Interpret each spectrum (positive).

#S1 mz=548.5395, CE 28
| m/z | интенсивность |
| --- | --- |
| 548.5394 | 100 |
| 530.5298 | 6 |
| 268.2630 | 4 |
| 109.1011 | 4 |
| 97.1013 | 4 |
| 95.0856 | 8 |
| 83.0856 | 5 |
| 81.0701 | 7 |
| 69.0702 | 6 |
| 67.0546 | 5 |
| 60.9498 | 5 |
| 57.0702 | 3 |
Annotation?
The ion is C36H70NO2+.
Fragment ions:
  548.5394 C36H70NO2+ (precursor)
  530.5298 C36H68NO+ (loss of H2O)
  268.2630 C17H34NO+
  109.1011 C8H13+
  97.1013 C7H13+
  95.0856 C7H11+
  83.0856 C6H11+
  81.0701 C6H9+
  69.0702 C5H9+
  67.0546 C5H7+
  57.0702 C4H9+

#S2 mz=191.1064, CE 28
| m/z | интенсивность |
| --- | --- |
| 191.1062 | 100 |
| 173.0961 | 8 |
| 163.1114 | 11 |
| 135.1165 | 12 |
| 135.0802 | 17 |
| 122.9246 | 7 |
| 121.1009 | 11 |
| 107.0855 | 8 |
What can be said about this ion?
The ion is C12H15O2+.
Fragment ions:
  191.1062 C12H15O2+ (precursor)
  173.0961 C12H13O+ (loss of H2O)
  163.1114 C11H15O+ (loss of CO)
  135.1165 C10H15+ (loss of C2O2)
  135.0802 C9H11O+ (loss of C3H4O)
  121.1009 C9H13+ (loss of C3H2O2)
  107.0855 C8H11+ (loss of C4H4O2)

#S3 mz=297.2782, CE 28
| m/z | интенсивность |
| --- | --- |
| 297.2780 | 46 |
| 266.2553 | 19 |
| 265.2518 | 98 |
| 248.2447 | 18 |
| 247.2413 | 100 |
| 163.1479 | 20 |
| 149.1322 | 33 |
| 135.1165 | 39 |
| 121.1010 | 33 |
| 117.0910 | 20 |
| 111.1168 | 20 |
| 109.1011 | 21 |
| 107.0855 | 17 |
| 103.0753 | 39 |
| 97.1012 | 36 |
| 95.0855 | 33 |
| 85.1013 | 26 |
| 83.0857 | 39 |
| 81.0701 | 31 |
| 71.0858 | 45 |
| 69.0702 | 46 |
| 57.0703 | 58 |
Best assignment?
The ion is C19H37O2+.
Fragment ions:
  297.2780 C19H37O2+ (precursor)
  265.2518 C18H33O+ (loss of CH4O)
  247.2413 C18H31+ (loss of CH6O2)
  163.1479 C12H19+
  149.1322 C11H17+
  135.1165 C10H15+
  121.1010 C9H13+
  117.0910 C6H13O2+
  111.1168 C8H15+
  109.1011 C8H13+
  107.0855 C8H11+
  103.0753 C5H11O2+
  97.1012 C7H13+
  95.0855 C7H11+
  85.1013 C6H13+
  83.0857 C6H11+
  81.0701 C6H9+
  71.0858 C5H11+
  69.0702 C5H9+
  57.0703 C4H9+

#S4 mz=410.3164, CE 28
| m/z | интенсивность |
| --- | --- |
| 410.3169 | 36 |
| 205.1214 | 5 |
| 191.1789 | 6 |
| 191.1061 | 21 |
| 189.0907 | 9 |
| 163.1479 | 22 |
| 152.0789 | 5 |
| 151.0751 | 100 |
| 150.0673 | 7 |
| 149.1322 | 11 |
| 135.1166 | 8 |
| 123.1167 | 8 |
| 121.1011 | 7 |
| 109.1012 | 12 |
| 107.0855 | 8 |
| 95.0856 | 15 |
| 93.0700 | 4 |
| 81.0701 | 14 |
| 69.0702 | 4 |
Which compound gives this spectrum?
Formula only (level 4): ion C28H42O2+; adduct uncertain.
Fragment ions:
  410.3169 C28H42O2+ (precursor)
  205.1214 C13H17O2+
  191.1789 C14H23+
  191.1061 C12H15O2+
  189.0907 C12H13O2+
  163.1479 C12H19+
  151.0751 C9H11O2+
  149.1322 C11H17+
  135.1166 C10H15+
  123.1167 C9H15+
  121.1011 C9H13+
  109.1012 C8H13+
  107.0855 C8H11+
  95.0856 C7H11+
  93.0700 C7H9+
  81.0701 C6H9+
  69.0702 C5H9+

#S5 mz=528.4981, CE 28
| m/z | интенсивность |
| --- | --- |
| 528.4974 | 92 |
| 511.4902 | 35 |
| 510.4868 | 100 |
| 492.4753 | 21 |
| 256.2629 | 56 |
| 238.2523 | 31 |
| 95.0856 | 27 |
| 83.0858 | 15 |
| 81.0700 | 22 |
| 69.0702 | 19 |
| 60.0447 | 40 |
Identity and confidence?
C32H66NO4+; most likely C32H65NO4 as [M+H]+. No structure assigned. Class: Sphingolipids.
Fragment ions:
  528.4974 C32H66NO4+ (precursor)
  510.4868 C32H64NO3+ (loss of H2O)
  256.2629 C16H34NO+
  238.2523 C16H32N+
  95.0856 C7H11+
  83.0858 C6H11+
  81.0700 C6H9+
  69.0702 C5H9+
  60.0447 C2H6NO+

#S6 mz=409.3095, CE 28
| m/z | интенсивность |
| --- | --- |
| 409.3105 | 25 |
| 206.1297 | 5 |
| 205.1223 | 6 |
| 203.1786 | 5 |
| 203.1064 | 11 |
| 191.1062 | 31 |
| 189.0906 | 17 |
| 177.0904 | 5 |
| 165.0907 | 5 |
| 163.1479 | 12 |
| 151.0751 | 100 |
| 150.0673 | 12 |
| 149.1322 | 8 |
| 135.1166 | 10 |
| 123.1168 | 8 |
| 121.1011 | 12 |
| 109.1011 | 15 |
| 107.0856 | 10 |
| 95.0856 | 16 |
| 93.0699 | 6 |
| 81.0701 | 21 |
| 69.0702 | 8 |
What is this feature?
The ion is C28H41O2+. Class: Prenol lipids.
Fragment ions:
  409.3105 C28H41O2+ (precursor)
  205.1223 C13H17O2+
  203.1786 C15H23+
  203.1064 C13H15O2+
  191.1062 C12H15O2+
  189.0906 C12H13O2+
  177.0904 C11H13O2+
  165.0907 C10H13O2+
  163.1479 C12H19+
  151.0751 C9H11O2+
  150.0673 C9H10O2+•
  149.1322 C11H17+
  135.1166 C10H15+
  123.1168 C9H15+
  121.1011 C9H13+
  109.1011 C8H13+
  107.0856 C8H11+
  95.0856 C7H11+
  93.0699 C7H9+
  81.0701 C6H9+
  69.0702 C5H9+
Possible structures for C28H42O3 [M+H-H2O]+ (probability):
  13'-Hydroxy-gamma-tocotrienol, CC(=CCCC(C)=CCCC(C)=CCCC1(C)CCc2cc(O)c(C)c(C)c2O1)CO: 0.13
  something else: 0.87

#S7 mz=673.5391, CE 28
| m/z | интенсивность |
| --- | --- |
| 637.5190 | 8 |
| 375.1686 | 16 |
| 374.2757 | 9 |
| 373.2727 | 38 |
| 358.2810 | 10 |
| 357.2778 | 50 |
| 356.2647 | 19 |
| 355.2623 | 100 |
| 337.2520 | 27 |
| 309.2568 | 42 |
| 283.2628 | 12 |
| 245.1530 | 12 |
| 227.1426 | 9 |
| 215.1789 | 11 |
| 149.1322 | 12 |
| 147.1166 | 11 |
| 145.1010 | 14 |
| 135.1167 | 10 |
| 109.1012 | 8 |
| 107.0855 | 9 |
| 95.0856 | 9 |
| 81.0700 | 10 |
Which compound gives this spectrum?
C42H73O6+; most likely C42H72O6 as [M+H]+. No structure assigned. Class: Steroids and steroid derivatives.
Fragment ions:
  637.5190 C42H69O4+ (loss of 2 H2O)
  373.2727 C24H37O3+
  357.2778 C24H37O2+
  355.2623 C24H35O2+
  337.2520 C24H33O+
  309.2568 C23H33+
  283.2628 C18H35O2+
  245.1530 C16H21O2+
  227.1426 C16H19O+
  215.1789 C16H23+
  149.1322 C11H17+
  147.1166 C11H15+
  145.1010 C11H13+
  135.1167 C10H15+
  109.1012 C8H13+
  107.0855 C8H11+
  95.0856 C7H11+
  81.0700 C6H9+
Possible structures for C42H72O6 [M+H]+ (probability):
  CCCCCCC(O)CCCCCCCCCCC(=O)OC1CCC2(C)C(CCC3C2CC(=O)C2(C)C(C(C)CCC(=O)O)CCC32)C1 (in silico): 0.09
  CCCCCCCCC=CCCCCCCCC(=O)OC1CCC2(C)C(C1)CC(O)C1C2CC(O)C2(C)C(C(C)CCC(=O)O)CCC12: 0.07
  something else: 0.84

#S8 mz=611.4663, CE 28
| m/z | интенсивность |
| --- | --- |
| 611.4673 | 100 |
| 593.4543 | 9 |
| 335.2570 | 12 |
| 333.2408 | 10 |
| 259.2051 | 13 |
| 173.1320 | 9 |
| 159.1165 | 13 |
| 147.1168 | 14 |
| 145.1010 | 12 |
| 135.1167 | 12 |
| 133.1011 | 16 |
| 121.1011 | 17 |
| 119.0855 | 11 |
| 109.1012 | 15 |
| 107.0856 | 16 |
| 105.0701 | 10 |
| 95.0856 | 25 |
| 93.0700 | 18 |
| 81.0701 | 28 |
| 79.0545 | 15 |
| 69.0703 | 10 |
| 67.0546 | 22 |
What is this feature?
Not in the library, but it fragments like DG 36:6 offset by -2.0157 = -H2. So [M+H]+ of C39H62O5. Most simply two fewer hydrogens (one more ring or double bond), position undetermined. Treat the relationship as a lead only.
Fragment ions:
  611.4673 C39H63O5+ (precursor)
  335.2570 C21H35O3+
  259.2051 C18H27O+
  173.1320 C13H17+
  159.1165 C12H15+
  147.1168 C11H15+
  145.1010 C11H13+
  135.1167 C10H15+
  133.1011 C10H13+
  121.1011 C9H13+
  119.0855 C9H11+
  109.1012 C8H13+
  107.0856 C8H11+
  105.0701 C8H9+
  95.0856 C7H11+
  93.0700 C7H9+
  81.0701 C6H9+
  79.0545 C6H7+
  69.0703 C5H9+
  67.0546 C5H7+

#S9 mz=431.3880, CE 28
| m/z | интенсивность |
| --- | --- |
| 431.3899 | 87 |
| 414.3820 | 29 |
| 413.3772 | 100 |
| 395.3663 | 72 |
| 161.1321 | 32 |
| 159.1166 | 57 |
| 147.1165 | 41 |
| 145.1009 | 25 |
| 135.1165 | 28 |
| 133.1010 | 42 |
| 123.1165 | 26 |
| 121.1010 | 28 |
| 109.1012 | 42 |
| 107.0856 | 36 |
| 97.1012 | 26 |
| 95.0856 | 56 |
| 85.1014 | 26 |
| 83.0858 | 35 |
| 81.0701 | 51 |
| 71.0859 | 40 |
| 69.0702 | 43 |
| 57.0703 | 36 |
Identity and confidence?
C29H51O2+; most likely C29H50O2 as [M+H]+. No structure assigned. Class: Steroids and steroid derivatives.
Fragment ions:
  431.3899 C29H51O2+ (precursor)
  413.3772 C29H49O+ (loss of H2O)
  395.3663 C29H47+ (loss of 2 H2O)
  161.1321 C12H17+
  159.1166 C12H15+
  147.1165 C11H15+
  145.1009 C11H13+
  135.1165 C10H15+
  133.1010 C10H13+
  123.1165 C9H15+
  121.1010 C9H13+
  109.1012 C8H13+
  107.0856 C8H11+
  97.1012 C7H13+
  95.0856 C7H11+
  85.1014 C6H13+
  83.0858 C6H11+
  81.0701 C6H9+
  71.0859 C5H11+
  69.0702 C5H9+
  57.0703 C4H9+
Possible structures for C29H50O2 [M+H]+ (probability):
  Stigmast-4-ene-3,6-diol, CCC(CCC(C)C1CCC2C3CC(O)C4=CC(O)CCC4(C)C3CCC12C)C(C)C: 0.19
  CCC(CCC(C)C1CCC2C3CC4OC45CC(O)CCC5(C)C3CCC12C)C(C)C: 0.04
  24-Ethylcholest-14-ene-3,16-diol, CCC(CCC(C)C1C(O)C=C2C3CCC4CC(O)CCC4(C)C3CCC21C)C(C)C: 0.04
  something else: 0.73

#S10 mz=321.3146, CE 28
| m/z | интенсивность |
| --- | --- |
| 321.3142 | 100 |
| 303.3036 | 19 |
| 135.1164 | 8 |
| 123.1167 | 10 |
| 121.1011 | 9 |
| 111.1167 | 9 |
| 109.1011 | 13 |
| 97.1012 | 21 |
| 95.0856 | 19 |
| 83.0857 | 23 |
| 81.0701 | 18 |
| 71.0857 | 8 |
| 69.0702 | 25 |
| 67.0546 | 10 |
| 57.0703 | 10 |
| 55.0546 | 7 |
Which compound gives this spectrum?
The ion is C22H41O+. Class: Fatty Acyls.
Fragment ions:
  321.3142 C22H41O+ (precursor)
  303.3036 C22H39+ (loss of H2O)
  135.1164 C10H15+
  123.1167 C9H15+
  121.1011 C9H13+
  111.1167 C8H15+
  109.1011 C8H13+
  97.1012 C7H13+
  95.0856 C7H11+
  83.0857 C6H11+
  81.0701 C6H9+
  71.0857 C5H11+
  69.0702 C5H9+
  67.0546 C5H7+
  57.0703 C4H9+
  55.0546 C4H7+

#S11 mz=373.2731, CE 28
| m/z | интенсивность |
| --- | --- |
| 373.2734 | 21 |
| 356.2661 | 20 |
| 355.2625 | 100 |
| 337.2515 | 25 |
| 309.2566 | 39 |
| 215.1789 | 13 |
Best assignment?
The ion is C24H37O3+. Class: Steroids and steroid derivatives.
Fragment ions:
  373.2734 C24H37O3+ (precursor)
  355.2625 C24H35O2+ (loss of H2O)
  337.2515 C24H33O+ (loss of 2 H2O)
  309.2566 C23H33+ (loss of CH2O2 + H2O)
  215.1789 C16H23+

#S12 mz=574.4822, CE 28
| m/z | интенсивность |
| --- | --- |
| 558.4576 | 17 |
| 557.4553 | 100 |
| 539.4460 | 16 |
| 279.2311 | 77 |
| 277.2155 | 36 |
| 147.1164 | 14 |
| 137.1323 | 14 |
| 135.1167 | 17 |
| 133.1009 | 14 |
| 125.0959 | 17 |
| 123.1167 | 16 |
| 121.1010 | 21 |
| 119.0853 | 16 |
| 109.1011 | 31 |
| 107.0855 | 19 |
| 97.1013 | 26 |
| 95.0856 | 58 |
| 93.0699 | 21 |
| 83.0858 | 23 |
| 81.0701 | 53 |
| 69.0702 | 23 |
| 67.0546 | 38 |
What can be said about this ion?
The ion is C36H64NO4+.
Fragment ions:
  557.4553 C36H61O4+ (loss of NH3)
  539.4460 C36H59O3+ (loss of H2O + NH3)
  279.2311 C18H31O2+
  277.2155 C18H29O2+
  147.1164 C11H15+
  137.1323 C10H17+
  135.1167 C10H15+
  133.1009 C10H13+
  125.0959 C8H13O+
  123.1167 C9H15+
  121.1010 C9H13+
  119.0853 C9H11+
  109.1011 C8H13+
  107.0855 C8H11+
  97.1013 C7H13+
  95.0856 C7H11+
  93.0699 C7H9+
  83.0858 C6H11+
  81.0701 C6H9+
  69.0702 C5H9+
  67.0546 C5H7+

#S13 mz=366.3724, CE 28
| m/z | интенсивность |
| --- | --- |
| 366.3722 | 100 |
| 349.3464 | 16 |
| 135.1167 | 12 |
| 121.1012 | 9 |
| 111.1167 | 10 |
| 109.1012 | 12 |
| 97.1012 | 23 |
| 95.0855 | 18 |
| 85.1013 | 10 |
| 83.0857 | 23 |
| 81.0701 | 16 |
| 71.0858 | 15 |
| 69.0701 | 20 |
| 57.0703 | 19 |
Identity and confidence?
The ion is C24H48NO+.
Fragment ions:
  366.3722 C24H48NO+ (precursor)
  349.3464 C24H45O+ (loss of NH3)
  135.1167 C10H15+
  121.1012 C9H13+
  111.1167 C8H15+
  109.1012 C8H13+
  97.1012 C7H13+
  95.0855 C7H11+
  85.1013 C6H13+
  83.0857 C6H11+
  81.0701 C6H9+
  71.0858 C5H11+
  69.0701 C5H9+
  57.0703 C4H9+

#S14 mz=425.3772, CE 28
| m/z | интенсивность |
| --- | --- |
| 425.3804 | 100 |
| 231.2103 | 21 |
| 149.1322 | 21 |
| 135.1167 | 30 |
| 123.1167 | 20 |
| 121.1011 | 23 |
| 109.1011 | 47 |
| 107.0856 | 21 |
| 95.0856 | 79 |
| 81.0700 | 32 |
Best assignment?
No annotation.

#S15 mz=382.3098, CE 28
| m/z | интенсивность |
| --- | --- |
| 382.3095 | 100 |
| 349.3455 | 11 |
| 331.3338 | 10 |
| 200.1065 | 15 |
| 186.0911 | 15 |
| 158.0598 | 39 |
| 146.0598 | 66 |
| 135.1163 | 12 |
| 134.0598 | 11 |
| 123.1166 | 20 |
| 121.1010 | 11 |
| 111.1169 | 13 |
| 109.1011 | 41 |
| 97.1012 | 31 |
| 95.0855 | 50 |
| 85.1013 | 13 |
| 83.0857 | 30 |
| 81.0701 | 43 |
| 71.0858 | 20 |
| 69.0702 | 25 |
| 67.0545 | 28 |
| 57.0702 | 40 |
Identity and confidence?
Formula only (level 4): ion C26H40NO+; adduct uncertain.
Fragment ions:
  382.3095 C26H40NO+ (precursor)
  200.1065 C13H14NO+
  186.0911 C12H12NO+
  158.0598 C10H8NO+
  146.0598 C9H8NO+
  135.1163 C10H15+
  134.0598 C8H8NO+
  123.1166 C9H15+
  121.1010 C9H13+
  111.1169 C8H15+
  109.1011 C8H13+
  97.1012 C7H13+
  95.0855 C7H11+
  85.1013 C6H13+
  83.0857 C6H11+
  81.0701 C6H9+
  71.0858 C5H11+
  69.0702 C5H9+
  67.0545 C5H7+
  57.0702 C4H9+

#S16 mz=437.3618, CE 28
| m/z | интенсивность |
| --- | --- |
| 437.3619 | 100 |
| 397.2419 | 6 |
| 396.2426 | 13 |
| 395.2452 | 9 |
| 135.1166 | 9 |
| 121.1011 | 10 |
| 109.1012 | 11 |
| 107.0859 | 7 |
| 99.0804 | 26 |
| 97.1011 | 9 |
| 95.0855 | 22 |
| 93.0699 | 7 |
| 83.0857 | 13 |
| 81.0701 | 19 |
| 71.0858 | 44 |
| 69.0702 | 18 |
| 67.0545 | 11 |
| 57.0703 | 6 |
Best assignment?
The ion is C27H49O4+. Class: Glycerolipids.
Fragment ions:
  437.3619 C27H49O4+ (precursor)
  135.1166 C10H15+
  121.1011 C9H13+
  109.1012 C8H13+
  107.0859 C8H11+
  99.0804 C6H11O+
  97.1011 C7H13+
  95.0855 C7H11+
  93.0699 C7H9+
  83.0857 C6H11+
  81.0701 C6H9+
  71.0858 C5H11+
  69.0702 C5H9+
  67.0545 C5H7+
  57.0703 C4H9+

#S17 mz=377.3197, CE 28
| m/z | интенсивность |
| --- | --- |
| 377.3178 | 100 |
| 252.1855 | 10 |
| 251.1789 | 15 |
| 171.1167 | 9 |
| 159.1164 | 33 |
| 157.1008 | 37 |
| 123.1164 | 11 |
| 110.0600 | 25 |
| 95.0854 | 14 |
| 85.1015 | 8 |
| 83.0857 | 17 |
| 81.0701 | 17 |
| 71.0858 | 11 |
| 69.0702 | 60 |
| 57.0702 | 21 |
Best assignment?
The ion is C28H41+. Class: Steroids and steroid derivatives.
Fragment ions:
  377.3178 C28H41+ (precursor)
  251.1789 C19H23+
  171.1167 C13H15+
  159.1164 C12H15+
  157.1008 C12H13+
  123.1164 C9H15+
  95.0854 C7H11+
  85.1015 C6H13+
  83.0857 C6H11+
  81.0701 C6H9+
  71.0858 C5H11+
  69.0702 C5H9+
  57.0702 C4H9+

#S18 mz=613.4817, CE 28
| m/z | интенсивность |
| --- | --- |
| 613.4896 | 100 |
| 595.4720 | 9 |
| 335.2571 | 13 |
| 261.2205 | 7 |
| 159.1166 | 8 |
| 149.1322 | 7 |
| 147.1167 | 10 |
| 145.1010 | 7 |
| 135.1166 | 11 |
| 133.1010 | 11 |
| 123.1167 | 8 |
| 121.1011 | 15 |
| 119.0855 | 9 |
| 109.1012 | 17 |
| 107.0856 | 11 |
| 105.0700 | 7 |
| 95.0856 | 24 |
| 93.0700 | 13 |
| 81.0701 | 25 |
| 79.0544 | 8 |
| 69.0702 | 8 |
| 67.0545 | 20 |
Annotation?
Lipid DG 18:3_18:3 (C39H64O5, [M+H]+), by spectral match. Belongs to diacylglycerol.
Fragment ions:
  613.4896 C39H65O5+ (precursor)
  261.2205 C18H29O+
  159.1166 C12H15+
  149.1322 C11H17+
  147.1167 C11H15+
  145.1010 C11H13+
  135.1166 C10H15+
  133.1010 C10H13+
  123.1167 C9H15+
  121.1011 C9H13+
  119.0855 C9H11+
  109.1012 C8H13+
  107.0856 C8H11+
  105.0700 C8H9+
  95.0856 C7H11+
  93.0700 C7H9+
  81.0701 C6H9+
  79.0544 C6H7+
  69.0702 C5H9+
  67.0545 C5H7+

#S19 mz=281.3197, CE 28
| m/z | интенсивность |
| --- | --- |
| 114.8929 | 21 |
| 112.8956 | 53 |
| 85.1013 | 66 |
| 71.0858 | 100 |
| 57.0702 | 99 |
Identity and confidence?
The ion is C20H41+.
Fragment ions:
  85.1013 C6H13+
  71.0858 C5H11+
  57.0702 C4H9+

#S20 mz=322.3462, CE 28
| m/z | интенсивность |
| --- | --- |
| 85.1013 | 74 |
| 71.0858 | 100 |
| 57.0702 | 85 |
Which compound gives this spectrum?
The ion is C22H44N+.
Fragment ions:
  85.1013 C6H13+
  71.0858 C5H11+
  57.0702 C4H9+
